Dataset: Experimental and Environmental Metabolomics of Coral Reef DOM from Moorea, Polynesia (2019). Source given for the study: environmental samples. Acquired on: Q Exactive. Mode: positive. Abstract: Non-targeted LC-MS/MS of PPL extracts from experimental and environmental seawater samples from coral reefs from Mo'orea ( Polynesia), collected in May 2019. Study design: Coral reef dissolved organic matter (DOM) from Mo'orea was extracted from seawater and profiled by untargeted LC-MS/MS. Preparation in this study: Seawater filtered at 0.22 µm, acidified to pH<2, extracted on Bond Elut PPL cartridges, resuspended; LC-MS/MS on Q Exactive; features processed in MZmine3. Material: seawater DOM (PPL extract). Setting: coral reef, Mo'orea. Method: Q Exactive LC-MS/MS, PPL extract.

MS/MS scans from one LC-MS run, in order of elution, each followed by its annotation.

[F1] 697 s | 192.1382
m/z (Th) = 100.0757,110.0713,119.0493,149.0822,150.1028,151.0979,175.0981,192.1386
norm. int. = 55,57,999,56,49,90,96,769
ion = C5H10NO+ (loss of C7H8),-,C8H7O+ (loss of C4H11N),-,-,-,-,C12H18NO+ precursor
Assignment: The ion is C12H18NO+.

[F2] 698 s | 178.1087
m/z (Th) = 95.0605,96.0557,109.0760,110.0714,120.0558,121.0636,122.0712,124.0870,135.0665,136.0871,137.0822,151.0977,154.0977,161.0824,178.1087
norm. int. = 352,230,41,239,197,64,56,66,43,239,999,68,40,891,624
ion = C5H7N2+ (loss of C3H5N3),C4H6N3+ (loss of C4H6N2),C6H9N2+ (loss of C2H3N3),C5H8N3+ (loss of C3H4N2),C6H6N3+ (loss of C2H6N2),-,C6H8N3+ (loss of C2H4N2),C6H10N3+ (loss of C2H2N2),C6H7N4+ (loss of C2H5N),C7H10N3+ (loss of CH2N2),C6H9N4+ (loss of C2H3N),C7H11N4+ (loss of HCN),-,C8H9N4+ (loss of NH3),C8H12N5+ precursor
Assignment: The ion is C8H12N5+.

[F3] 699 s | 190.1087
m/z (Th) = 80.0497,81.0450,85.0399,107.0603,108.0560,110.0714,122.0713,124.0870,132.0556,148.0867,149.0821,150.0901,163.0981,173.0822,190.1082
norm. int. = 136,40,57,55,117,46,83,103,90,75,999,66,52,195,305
ion = C5H6N+,C4H5N2+,-,C6H7N2+ (loss of C3H5N3),C5H6N3+ (loss of C4H6N2),C5H8N3+ (loss of C4H4N2),C6H8N3+ (loss of C3H4N2),C6H10N3+ (loss of C3H2N2),C7H6N3+ (loss of C2H6N2),C8H10N3+ (loss of CH2N2),C7H9N4+ (loss of C2H3N),-,C8H11N4+ (loss of HCN),C9H9N4+ (loss of NH3),C9H12N5+ precursor
Assignment: The ion is C9H12N5+.

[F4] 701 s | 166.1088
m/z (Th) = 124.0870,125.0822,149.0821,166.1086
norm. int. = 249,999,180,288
ion = C6H10N3+ (loss of CH2N2),C5H9N4+ (loss of C2H3N),C7H9N4+ (loss of NH3),C7H12N5+ precursor
Assignment: The ion is C7H12N5+.

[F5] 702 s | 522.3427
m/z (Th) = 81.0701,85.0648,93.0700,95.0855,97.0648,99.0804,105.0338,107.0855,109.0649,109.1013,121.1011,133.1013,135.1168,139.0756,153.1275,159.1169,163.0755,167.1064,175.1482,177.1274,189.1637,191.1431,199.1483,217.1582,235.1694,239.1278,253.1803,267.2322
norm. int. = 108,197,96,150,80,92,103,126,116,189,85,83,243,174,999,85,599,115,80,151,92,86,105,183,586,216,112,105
ion = C6H9+,C5H9O+,C7H9+,C7H11+,C6H9O+,C6H11O+,C7H5O+,C8H11+,C7H9O+,C8H13+,-,-,C10H15+,C8H11O2+,C10H17O+,C12H15+,C10H11O2+,C10H15O2+,C13H19+,C12H17O+,C14H21+,C13H19O+,C15H19+,C15H21O+,C15H23O2+,C13H19O4+,C15H25O3+,C17H31O2+
Assignment: The ion is C29H48NO7+.
